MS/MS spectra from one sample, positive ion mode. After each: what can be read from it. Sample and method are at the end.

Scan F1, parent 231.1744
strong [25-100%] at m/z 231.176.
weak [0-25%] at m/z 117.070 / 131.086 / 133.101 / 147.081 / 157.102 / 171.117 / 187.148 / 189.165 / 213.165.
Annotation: Composition C16H23O+; not identified further. Retention 11.4 min. Energy setting: 32.
Fragment ions: 117.070 C9H9+ (loss of C7H14O); 131.086 C10H11+ (loss of C6H12O); 133.101 C10H13+ (loss of C6H10O); 147.081 C10H11O+ (loss of C6H12); 157.102 C12H13+ (loss of C4H10O); 171.117 C13H15+ (loss of C3H8O); 187.148 C14H19+ (loss of C2H4O); 189.165 C14H21+ (loss of C2H2O); 213.165 C16H21+ (loss of H2O); 231.176 C16H23O+ (precursor)

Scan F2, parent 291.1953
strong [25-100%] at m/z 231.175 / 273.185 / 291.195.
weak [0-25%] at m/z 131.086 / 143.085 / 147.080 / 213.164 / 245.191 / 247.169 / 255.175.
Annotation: Composition C18H27O3+; not identified further. Retention 11.4 min. Energy setting: 32.
Fragment ions: 131.086 C10H11+ (loss of C8H16O3); 143.085 C11H11+ (loss of C7H16O3); 147.080 C10H11O+ (loss of C8H16O2); 213.164 C16H21+ (loss of C2H6O3); 231.175 C16H23O+ (loss of C2H4O2); 245.191 C17H25O+ (loss of CH2O2); 247.169 C16H23O2+ (loss of C2H4O); 255.175 C18H23O+ (loss of 2 H2O); 273.185 C18H25O2+ (loss of H2O); 291.195 C18H27O3+ (precursor)

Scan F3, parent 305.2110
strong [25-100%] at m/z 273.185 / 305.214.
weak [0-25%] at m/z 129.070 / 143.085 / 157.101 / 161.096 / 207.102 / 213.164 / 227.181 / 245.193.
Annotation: No confident match or formula. Retention 11.4 min. Energy setting: 32.

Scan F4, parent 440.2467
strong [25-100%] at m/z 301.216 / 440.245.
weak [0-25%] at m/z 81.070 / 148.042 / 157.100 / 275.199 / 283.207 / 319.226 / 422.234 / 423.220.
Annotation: Composition C23H38NO5S+; not identified further. Retention 11.4 min. Energy setting: 32.
Fragment ions: 81.070 C6H9+; 148.042 C5H10NO2S+; 283.207 C20H27O+ (loss of C3H11NO4S); 301.216 C20H29O2+ (loss of C3H9NO3S); 423.220 C23H35O5S+ (loss of NH3); 440.245 C23H38NO5S+ (precursor)

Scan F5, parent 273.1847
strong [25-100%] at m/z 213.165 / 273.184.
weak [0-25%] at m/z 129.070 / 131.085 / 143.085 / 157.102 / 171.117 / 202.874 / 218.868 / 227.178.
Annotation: Composition C18H25O2+; not identified further. Possibly formed in the source. Retention 11.4 min. Energy setting: 32.
Fragment ions: 129.070 C10H9+ (loss of C8H16O2); 131.085 C10H11+ (loss of C8H14O2); 143.085 C11H11+ (loss of C7H14O2); 171.117 C13H15+ (loss of C5H10O2); 213.165 C16H21+ (loss of C2H4O2); 273.184 C18H25O2+ (precursor)

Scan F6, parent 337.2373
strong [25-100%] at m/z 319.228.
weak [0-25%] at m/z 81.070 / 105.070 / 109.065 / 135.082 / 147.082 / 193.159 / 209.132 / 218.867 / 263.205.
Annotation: Ion C20H33O4+, likely [M+H]+ of C20H32O4; structure open. Retention 11.5 min. Energy setting: 32.
Structure candidates for C20H32O4 [M+H]+, most likely first: Bicyclo Prostaglandin E1, CCCCC1C(=O)CCC2C(CCCCCCC(=O)O)C(=O)CC12 19%; PGB1, CCCCCC(O)C=CC1=C(CCCCCCC(=O)O)C(=O)CC1 13%; CCCCCC(O)C=CC1=C(CCCCCCC(=O)O)CCC1=O 4%; not listed 64%
Fragment ions: 81.070 C6H9+; 105.070 C8H9+; 109.065 C7H9O+; 147.082 C10H11O+ (loss of C10H22O3); 193.159 C13H21O+ (loss of C7H12O3); 319.228 C20H31O3+ (loss of H2O)

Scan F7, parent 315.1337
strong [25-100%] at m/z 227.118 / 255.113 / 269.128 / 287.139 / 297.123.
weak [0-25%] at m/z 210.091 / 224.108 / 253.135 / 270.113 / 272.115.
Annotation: Ion C17H19N2O4+, likely [M+H]+ of C17H18N2O4; structure open. Class: Tetrapyrroles and derivatives. Retention 11.5 min. Energy setting: 32.
Structure candidates for C17H18N2O4 [M+H]+, most likely first: C=CC1=C(C)C(=O)NC1=Cc1[nH]c(C=O)c(CCC(=O)O)c1C 18%; C=CC1=C(C)C(=Cc2[nH]c(C=O)c(CCC(=O)O)c2C)NC1=O 9%; not listed 73%
Fragment ions: 210.091 C14H12NO+ (loss of C3H7NO3); 224.108 C15H14NO+ (loss of C2H5NO3); 227.118 C14H15N2O+ (loss of C3H4O3); 255.113 C15H15N2O2+ (loss of C2H4O2); 269.128 C16H17N2O2+ (loss of CH2O2); 270.113 C16H16NO3+ (loss of CH3NO); 287.139 C16H19N2O3+ (loss of CO); 297.123 C17H17N2O3+ (loss of H2O)

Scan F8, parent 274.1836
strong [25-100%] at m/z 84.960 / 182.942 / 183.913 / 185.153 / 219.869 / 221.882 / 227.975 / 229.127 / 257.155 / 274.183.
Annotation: No annotation. Retention 11.5 min. Energy setting: 32.

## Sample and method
Source: Homo sapiens
MS platform: Thermo Q Exactive HF-X Orbitrap
Birth outcome: Live birth
Clinical group: low semen quality
Material: seminal plasma
Run details: chromatography: Reversed phase; Acquity UPLC HSS T3 C18 (100 x 2.1mm, 1.8um); seminal quality: LSQ
Study: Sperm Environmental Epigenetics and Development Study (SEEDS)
